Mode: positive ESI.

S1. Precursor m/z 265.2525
55.0549 [43] C4H7+
57.0706 [32] C4H9+
67.0549 [34] C5H7+
69.0705 [100] C5H9+
81.0704 [64] C6H9+
83.0861 [94] C6H11+
95.0860 [72] C7H11+
97.1016 [78] C7H13+
109.1015 [40] C8H13+
111.1171 [31] C8H15+
121.1014 [34] C9H13+
135.1170 [41] C10H15+
247.2421 [30] C18H31+ (H2O lost)
265.2525 [61] precursor
Annotation: Composition C18H33O+; not identified further. Likely class: Fatty Acyls. Estimated probability 1.00. tR 12.6 min.

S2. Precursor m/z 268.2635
55.0549 [33] C4H7+
57.0705 [58] C4H9+
69.0705 [94] C5H9+
71.0861 [37] C5H11+
81.0704 [42] C6H9+
83.0860 [100] C6H11+
95.0860 [41] C7H11+
97.1016 [82] C7H13+
100.0762 [32] C5H10NO+
111.1171 [31] C8H15+
114.0916 [28] C6H12NO+
135.1168 [32] C10H15+
233.2263 [34] C17H29+ (H2O + NH3 lost)
268.2634 [57] precursor
Annotation: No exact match. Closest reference: FA 18:1 amide ([M+H]+ 282.2791), shifted by -14.0157 (-CH2). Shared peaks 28, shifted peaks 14. Formula C17H33NO, [M+H]+. Likely change: one CH2 fewer (demethylated form or lower homolog). tR 12.3 min.

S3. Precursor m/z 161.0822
68.0501 [15] C4H6N+ (C4H3N3 lost)
75.0268 [10]
93.0372 [11]
93.0452 [32] C5H5N2+ (C3H4N2 lost)
96.0450 [12]
99.9534 [11]
119.0606 [11] C7H7N2+ (CH2N2 lost)
119.0859 [14]
120.0559 [30] C6H6N3+ (C2H3N lost)
121.0639 [12] C6H7N3+•
133.0648 [100] C7H7N3+•
133.1013 [11]
134.0715 [10] C7H8N3+ (HCN lost)
161.0821 [33] precursor
Annotation: Composition C8H9N4+; not identified further. Estimated probability 1.00. tR 17.9 min.

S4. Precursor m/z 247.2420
57.0706 [24] C4H9+
69.0705 [44] C5H9+
81.0704 [63] C6H9+
93.0703 [50] C7H9+
95.0859 [100] C7H11+
107.0859 [65] C8H11+
109.1014 [62] C8H13+
121.1013 [75] C9H13+
123.1169 [25] C9H15+
135.1169 [72] C10H15+
149.1324 [66] C11H17+ (C7H14 lost)
163.1481 [53] C12H19+ (C6H12 lost)
177.1638 [25] C13H21+ (C5H10 lost)
247.2418 [75] precursor
Annotation: Composition C18H31+; not identified further. Estimated probability 1.00. tR 10.0 min.

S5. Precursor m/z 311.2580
55.0549 [47] C4H7+
57.0342 [41] C3H5O+
57.0706 [33] C4H9+
67.0549 [40] C5H7+
69.0705 [100] C5H9+
71.0862 [22] C5H11+
81.0706 [62] C6H9+
83.0861 [77] C6H11+
93.0702 [26] C7H9+
95.0861 [65] C7H11+
97.1015 [48] C7H13+
121.1014 [40] C9H13+
135.1172 [21] C10H15+
311.2582 [60] precursor
Annotation: Composition C19H35O3+; not identified further. Likely class: Glycerolipids. Estimated probability 1.00. tR 11.9 min.

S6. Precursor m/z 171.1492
50.9039 [1]
55.0549 [11] C4H7+
58.8895 [1]
72.0450 [89] C3H6NO+ (C6H13N lost)
72.0813 [2]
83.0861 [29] C6H11+ (C3H8N2O lost)
83.9364 [1]
89.0714 [100] C3H9N2O+ (C6H10 lost)
136.8578 [1]
139.1728 [1]
141.9704 [2]
165.9872 [2]
171.1493 [91] precursor
Annotation: Ion C9H19N2O+, likely [M+H]+ of C9H18N2O; structure open. Estimated probability 0.90. tR 3.0 min.
Structure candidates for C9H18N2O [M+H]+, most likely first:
3-Cyclohexyl-1,1-dimethylurea, CN(C)C(=O)NC1CCCCC1 28%
something else 72%

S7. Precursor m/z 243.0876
172.0869 [25] C10H10N3+ (C2HNO2 lost)
174.1031 [1]
190.0975 [1]
198.0661 [5] C11H8N3O+ (CH3NO lost)
200.0819 [6] C11H10N3O+ (HNCO lost)
216.0768 [25] C11H10N3O2+ (HCN lost)
218.0931 [1]
243.0876 [100] precursor
Annotation: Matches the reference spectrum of lumichrome. Formula C12H10N4O2, ion [M+H]+, structure Oc1nc(O)nc2nc3cc(C)c(C)cc3nc12. Compound class: Organoheterocyclic compounds / Pteridines and derivatives. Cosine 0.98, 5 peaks. tR 6.1 min.

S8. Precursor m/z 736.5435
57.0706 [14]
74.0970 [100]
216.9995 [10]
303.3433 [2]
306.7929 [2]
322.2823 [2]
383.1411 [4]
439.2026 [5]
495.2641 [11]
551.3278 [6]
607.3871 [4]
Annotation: Unassigned. tR 12.2 min.

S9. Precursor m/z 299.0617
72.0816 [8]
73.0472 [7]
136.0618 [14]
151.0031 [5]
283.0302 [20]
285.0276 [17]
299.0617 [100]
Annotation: Not annotated. tR 1.9 min.

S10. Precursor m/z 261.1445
69.0702 [6]
84.0449 [46] C4H6NO+
86.0970 [100] C5H12N+
95.0668 [5]
102.1038 [4]
120.0813 [6]
130.0501 [15] C5H8NO3+
132.1023 [41] C6H14NO2+
198.1121 [23] C10H16NO3+ (CH5NO2 lost)
212.9503 [7]
244.1179 [10] C11H18NO5+ (NH3 lost)
246.1151 [5]
247.9446 [4]
Annotation: [M+H]+, C11H20N2O5, N(C(=O)CCC(N)C(=O)O)C(CC(C)C)C(=O)O, gamma-Glutamylleucine [level 2] Regioisomers cannot be ruled out by MS2. (Organic acids and derivatives / Carboxylic acids and derivatives). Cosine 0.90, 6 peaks. tR 2.1 min.

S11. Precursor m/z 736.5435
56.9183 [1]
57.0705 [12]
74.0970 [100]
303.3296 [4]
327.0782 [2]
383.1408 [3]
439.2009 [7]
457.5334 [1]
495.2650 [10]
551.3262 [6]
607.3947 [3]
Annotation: Not annotated. tR 12.4 min.

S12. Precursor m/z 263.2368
69.0705 [35] C5H9+
81.0704 [68] C6H9+
93.0704 [21] C7H9+
95.0860 [100] C7H11+
107.0859 [23] C8H11+
109.1015 [42] C8H13+
121.1014 [39] C9H13+
123.1170 [19] C9H15+
135.1169 [22] C10H15+
137.1325 [18] C10H17+
139.1118 [35] C9H15O+
149.1326 [23] C11H17+
175.1483 [19] C13H19+ (C5H12O lost)
189.1639 [28] C14H21+ (C4H10O lost)
Annotation: Composition C18H31O+; not identified further. Estimated probability 1.00. tR 7.1 min.
Structure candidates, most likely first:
CC1(O)CCC2C(C)(CCC3C(C)(C)CCCC32C)O1 as [M+H-H2O]+ 9%
6-methyl-8-(2,6,6-trimethylcyclohexen-1-yl)oct-5-en-2-one, CC(=O)CCC=C(C)CCC1=C(C)CCCC1(C)C as [M+H]+ 6%
something else 85%

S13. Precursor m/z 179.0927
59.0497 [2]
68.0501 [6] C4H6N+
69.0453 [1]
95.0608 [28] C5H7N2+ (C3H4N2O lost)
96.0559 [2]
110.0715 [3]
120.0557 [5] C6H6N3+ (C2H5NO lost)
137.0822 [100] C6H9N4+ (C2H2O lost)
161.0822 [3]
161.0965 [2]
179.0922 [11] precursor
Annotation: Composition C8H11N4O+; not identified further. Estimated probability 1.00. tR 16.1 min.

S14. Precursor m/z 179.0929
59.0500 [3]
67.0548 [1]
68.0501 [7] C4H6N+
69.0455 [2]
95.0608 [33] C5H7N2+ (C3H4N2O lost)
96.0563 [1]
110.0717 [3]
119.0860 [4]
120.0559 [5] C6H6N3+ (C2H5NO lost)
137.0822 [100] C6H9N4+ (C2H2O lost)
137.1072 [1]
161.0822 [3]
161.0966 [4]
179.0929 [10] precursor
Annotation: Composition C8H11N4O+; not identified further. Estimated probability 1.00. tR 17.0 min.

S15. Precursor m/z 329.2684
55.0549 [31] C4H7+
57.0706 [30] C4H9+
67.0549 [51] C5H7+
69.0705 [58] C5H9+
81.0704 [72] C6H9+
83.0860 [54] C6H11+
93.0706 [33] C7H9+
95.0860 [64] C7H11+
97.1017 [38] C7H13+
107.0858 [51] C8H11+
109.1013 [30] C8H13+
121.1014 [100] C9H13+
135.1172 [65] C10H15+
219.2102 [47]
Annotation: Lipid MG 16:1 (C19H36O4, [M+H]+); chains and positions are not fixed. Estimated probability 0.96. tR 10.9 min.

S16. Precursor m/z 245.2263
81.0704 [27] C6H9+
95.0860 [39] C7H11+
107.0858 [29] C8H11+
109.1015 [33] C8H13+
119.0858 [19] C9H11+
121.1014 [26] C9H13+
123.1170 [24] C9H15+
135.1169 [30] C10H15+
149.1325 [35] C11H17+ (C7H12 lost)
161.1324 [29] C12H17+ (C6H12 lost)
163.1482 [36] C12H19+ (C6H10 lost)
175.1481 [38] C13H19+ (C5H10 lost)
189.1638 [44] C14H21+ (C4H8 lost)
245.2263 [100] precursor
Annotation: Composition C18H29+; not identified further. Estimated probability 1.00. tR 6.8 min.

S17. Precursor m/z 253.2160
55.0549 [38] C4H7+
57.0705 [60] C4H9+
67.0549 [47] C5H7+
69.0705 [100] C5H9+
81.0704 [90] C6H9+
83.0860 [71] C6H11+
95.0859 [97] C7H11+
97.1016 [59] C7H13+
109.1015 [61] C8H13+
119.0857 [40] C9H11+
133.1012 [53] C10H13+
147.1168 [38]
193.1950 [42] C14H25+ (C2H4O2 lost)
217.1950 [80] C16H25+ (2 H2O lost)
Annotation: Composition C16H29O2+; not identified further. Likely class: Fatty Acyls. Estimated probability 1.00. tR 9.6 min.

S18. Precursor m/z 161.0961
78.9501 [7]
91.0546 [11] C7H7+ (C4H6O lost)
105.0703 [30] C8H9+ (C3H4O lost)
114.9713 [10]
119.0858 [41] C9H11+ (C2H2O lost)
128.0626 [12] C10H8+•
130.0654 [7]
131.0854 [4] C10H11+ (CH2O lost)
133.0650 [35] C9H9O+ (C2H4 lost)
133.1014 [35] C10H13+ (CO lost)
137.9870 [24]
143.0856 [25] C11H11+ (H2O lost)
146.0725 [9] C10H10O+•
161.0962 [100] precursor
Annotation: Composition C11H13O+; not identified further. May be an in-source fragment. Estimated probability 1.00. tR 5.2 min.

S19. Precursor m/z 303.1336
81.0703 [3]
212.1070 [8] C14H14NO+ (C2H5NO3 lost)
214.1249 [5]
215.0816 [10] C12H11N2O2+ (C4H8O2 lost)
215.1172 [3]
228.0887 [7]
229.0972 [6] C13H13N2O2+ (C3H6O2 lost)
229.1336 [23] C14H17N2O+ (C2H2O3 lost)
240.1017 [4]
242.1035 [4]
243.1128 [34] C14H15N2O2+ (C2H4O2 lost)
257.1283 [100] C15H17N2O2+ (CH2O2 lost)
285.1232 [86] C16H17N2O3+ (H2O lost)
303.1325 [6] precursor
Annotation: Ion C16H19N2O4+, likely [M+H]+ of C16H18N2O4; structure open. Estimated probability 0.96. tR 6.9 min.
Structure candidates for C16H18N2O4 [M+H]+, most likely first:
C=CC1=C(C)C(=CC2=C(C)C(CCC(=O)O)C(=O)N2)NC1=O 22%
C=CC1=C(C)C(=O)NC1=CC1=C(C)C(CCC(=O)O)C(=O)N1 22%
something else 56%

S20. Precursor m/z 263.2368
69.0704 [43] C5H9+
81.0705 [70] C6H9+
93.0704 [95] C7H9+
95.0860 [100] C7H11+
105.0703 [34] C8H9+
107.0859 [77] C8H11+
109.1015 [64] C8H13+
119.0857 [49] C9H11+
121.1015 [95] C9H13+
133.1014 [68] C10H13+
135.1172 [50] C10H15+
147.1169 [40] C11H15+
149.1327 [40] C11H17+
245.2264 [42] C18H29+ (H2O lost)
Annotation: Composition C18H31O+; not identified further. Estimated probability 1.00. tR 8.7 min.

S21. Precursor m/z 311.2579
55.0549 [44] C4H7+
57.0342 [42] C3H5O+
57.0705 [38] C4H9+
67.0548 [55] C5H7+
69.0705 [100] C5H9+
81.0704 [69] C6H9+
83.0860 [68] C6H11+
93.0703 [31] C7H9+
95.0859 [61] C7H11+
97.1015 [35] C7H13+
107.0859 [26] C8H11+
121.1013 [45] C9H13+
135.1169 [27] C10H15+
311.2579 [67] precursor
Annotation: Composition C19H35O3+; not identified further. Likely class: Glycerolipids. Estimated probability 1.00. tR 12.5 min.

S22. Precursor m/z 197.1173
91.0547 [4] C7H7+
93.0704 [13] C7H9+
95.0497 [4] C6H7O+
105.0703 [8] C8H9+ (C3H8O3 lost)
107.0859 [44] C8H11+ (C3H6O3 lost)
109.1015 [4] C8H13+ (C3H4O3 lost)
119.0858 [5] C9H11+ (C2H6O3 lost)
121.0650 [5] C8H9O+ (C3H8O2 lost)
133.1013 [43] C10H13+ (CH2O2 + H2O lost)
135.1169 [50] C10H15+ (CH2O3 lost)
151.1117 [6] C10H15O+ (CH2O2 lost)
161.0961 [31] C11H13O+ (2 H2O lost)
179.1066 [100] C11H15O2+ (H2O lost)
197.1172 [74] precursor
Annotation: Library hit: Loliolide; C11H16O3; [M+H]+; CC1(C)CC(O)CC2(C)OC(=O)C=C12. Regioisomers cannot be ruled out by MS2. Compound class: Organoheterocyclic compounds / Benzofurans. tR 5.8 min.

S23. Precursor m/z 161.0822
54.0345 [15] C3H4N+
67.0298 [11] C3H3N2+ (C5H6N2 lost)
68.0501 [52] C4H6N+ (C4H3N3 lost)
79.0296 [24] C4H3N2+ (C4H6N2 lost)
92.0499 [11] C6H6N+ (C2H3N3 lost)
93.0452 [79] C5H5N2+ (C3H4N2 lost)
95.0608 [21] C5H7N2+ (C3H2N2 lost)
96.0449 [26]
119.0606 [20] C7H7N2+ (CH2N2 lost)
120.0559 [87] C6H6N3+ (C2H3N lost)
121.0637 [24] C6H7N3+•
133.0649 [67]
134.0715 [22] C7H8N3+ (HCN lost)
161.0821 [100] precursor
Annotation: Composition C8H9N4+; not identified further. Estimated probability 1.00. tR 16.6 min.

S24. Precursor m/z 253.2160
55.0549 [35] C4H7+
69.0705 [100] C5H9+
81.0704 [69] C6H9+
83.0861 [65] C6H11+
89.0602 [34]
95.0860 [76] C7H11+
97.1016 [56] C7H13+
109.1015 [46] C8H13+
119.0857 [35] C9H11+
133.1013 [44] C10H13+
147.1168 [39]
165.1274 [63] C11H17O+ (C5H12O lost)
217.1951 [59] C16H25+ (2 H2O lost)
235.1690 [38]
Annotation: Composition C16H29O2+; not identified further. Likely class: Fatty Acyls. Estimated probability 1.00. tR 9.1 min.

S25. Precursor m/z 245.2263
67.0548 [22] C5H7+
81.0704 [33] C6H9+
91.0547 [24] C7H7+
93.0703 [27] C7H9+
95.0860 [40] C7H11+
105.0703 [32] C8H9+
107.0859 [26] C8H11+
119.0858 [36] C9H11+
121.1015 [30] C9H13+
133.1013 [51] C10H13+
147.1169 [44] C11H15+ (C7H14 lost)
161.1325 [45] C12H17+ (C6H12 lost)
175.1482 [30] C13H19+ (C5H10 lost)
245.2264 [100] precursor
Annotation: Composition C18H29+; not identified further. Estimated probability 1.00. tR 9.6 min.

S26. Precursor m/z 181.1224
67.0549 [15] C5H7+
69.0706 [14] C5H9+
79.0549 [20] C6H7+
81.0706 [36] C6H9+
93.0704 [41] C7H9+ (C4H8O2 lost)
95.0858 [17] C7H11+ (C4H6O2 lost)
97.0655 [9] C6H9O+ (C5H8O lost)
107.0859 [31] C8H11+ (C3H6O2 lost)
119.0860 [15] C9H11+ (C2H6O2 lost)
121.1014 [92] C9H13+ (C2H4O2 lost)
135.1169 [46] C10H15+ (CH2O2 lost)
145.1012 [22] C11H13+ (2 H2O lost)
163.1116 [39] C11H15O+ (H2O lost)
181.1223 [100] precursor
Annotation: C11H16O2, seen as [M+H]+. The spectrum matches Dihydroactinidiolide, CC1(C)CCCC2(C)OC(=O)C=C12 (MSI level 2). Stereochemistry is not determined. Belongs to Organoheterocyclic compounds > Benzofurans. tR 10.8 min.

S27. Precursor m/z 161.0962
78.9503 [8]
88.0223 [4]
91.0545 [11] C7H7+ (C4H6O lost)
105.0703 [21] C8H9+ (C3H4O lost)
114.9710 [12]
117.0700 [5] C9H9+ (C2H4O lost)
119.0858 [47] C9H11+ (C2H2O lost)
128.0627 [18] C10H8+•
133.0650 [27] C9H9O+ (C2H4 lost)
133.1014 [33] C10H13+ (CO lost)
137.9869 [29]
143.0857 [36] C11H11+ (H2O lost)
146.0722 [10] C10H10O+•
161.0961 [100] precursor
Annotation: Composition C11H13O+; not identified further. Estimated probability 1.00. tR 4.7 min.

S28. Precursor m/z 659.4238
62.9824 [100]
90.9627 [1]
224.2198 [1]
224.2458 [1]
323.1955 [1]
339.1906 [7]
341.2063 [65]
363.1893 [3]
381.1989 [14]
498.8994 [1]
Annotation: No annotation. tR 11.7 min.

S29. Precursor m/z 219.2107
67.0549 [38] C5H7+
69.0705 [27] C5H9+
79.0548 [36] C6H7+
81.0704 [68] C6H9+
93.0703 [72] C7H9+
95.0860 [58] C7H11+
107.0859 [67] C8H11+
109.1016 [34] C8H13+
121.1014 [100] C9H13+ (C7H14 lost)
123.1171 [23] C9H15+ (C7H12 lost)
135.1169 [87] C10H15+ (C6H12 lost)
149.1326 [63] C11H17+ (C5H10 lost)
163.1482 [36] C12H19+ (C4H8 lost)
219.2107 [98] precursor
Annotation: Composition C16H27+; not identified further. Estimated probability 1.00. tR 10.0 min.

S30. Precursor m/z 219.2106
67.0548 [41] C5H7+
69.0705 [14] C5H9+
79.0548 [31] C6H7+
81.0704 [52] C6H9+
93.0704 [44] C7H9+
95.0860 [34] C7H11+
107.0858 [37] C8H11+
109.1016 [16] C8H13+
121.1014 [100] C9H13+ (C7H14 lost)
135.1168 [64] C10H15+ (C6H12 lost)
149.1325 [20] C11H17+ (C5H10 lost)
163.1483 [13] C12H19+ (C4H8 lost)
203.1428 [16]
219.2106 [49] precursor
Annotation: Composition C16H27+; not identified further. Estimated probability 1.00. tR 8.9 min.

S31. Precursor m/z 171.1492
55.0549 [9] C4H7+
57.0341 [1]
69.0707 [2]
72.0450 [88] C3H6NO+ (C6H13N lost)
83.0860 [23] C6H11+ (C3H8N2O lost)
89.0715 [100] C3H9N2O+ (C6H10 lost)
92.0500 [1]
100.0761 [2]
141.9702 [2]
148.9769 [1]
152.9517 [1]
165.9880 [3]
166.0567 [1]
171.1493 [84] precursor
Annotation: Ion C9H19N2O+, likely [M+H]+ of C9H18N2O; structure open. Estimated probability 0.90. tR 2.2 min.
Structure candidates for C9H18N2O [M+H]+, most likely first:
3-Cyclohexyl-1,1-dimethylurea, CN(C)C(=O)NC1CCCCC1 28%
something else 72%

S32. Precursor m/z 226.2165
55.0549 [26] C4H7+
57.0706 [31] C4H9+
69.0705 [100] C5H9+
81.0705 [21] C6H9+
83.0861 [57] C6H11+
95.0860 [30] C7H11+
97.1016 [45] C7H13+
100.0760 [24] C5H10NO+
109.1013 [25] C8H13+
111.1170 [33] C8H15+
135.1168 [24]
191.1796 [44] C14H23+ (H2O + NH3 lost)
209.1899 [30] C14H25O+ (NH3 lost)
226.2167 [67] precursor
Annotation: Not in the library, but it fragments like FA 18:1 amide offset by -56.0626 = -C4H8. (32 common, 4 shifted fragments) Ion C14H28NO+, neutral C14H27NO. Most simply C4H8 fewer (shorter chain), position undetermined. tR 12.6 min.

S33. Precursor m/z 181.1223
59.0498 [2] C3H7O+
79.0548 [2] C6H7+
81.0704 [4] C6H9+
93.0703 [7] C7H9+ (C4H8O2 lost)
95.0860 [10] C7H11+ (C4H6O2 lost)
107.0859 [17] C8H11+ (C3H6O2 lost)
121.1014 [12] C9H13+ (C2H4O2 lost)
123.0806 [3] C8H11O+ (C3H6O lost)
125.0598 [3] C7H9O2+ (C4H8 lost)
135.1169 [33] C10H15+ (CH2O2 lost)
139.0754 [7] C8H11O2+ (C3H6 lost)
145.1012 [8] C11H13+ (2 H2O lost)
163.1117 [25] C11H15O+ (H2O lost)
181.1223 [100] precursor
Annotation: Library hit: Dihydroactinidiolide; C11H16O2; [M+H]+; CC1(C)CCCC2(C)OC(=O)C=C12. Class: Benzofurans. tR 9.0 min.

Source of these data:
Organism or sample type: Phormidium molle SAG 26.99
Acquired on: Q Exactive HF
Method: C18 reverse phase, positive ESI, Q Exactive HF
Extract: solid-phase extraction of supernatant
Material: culture supernatant (SPE)
Data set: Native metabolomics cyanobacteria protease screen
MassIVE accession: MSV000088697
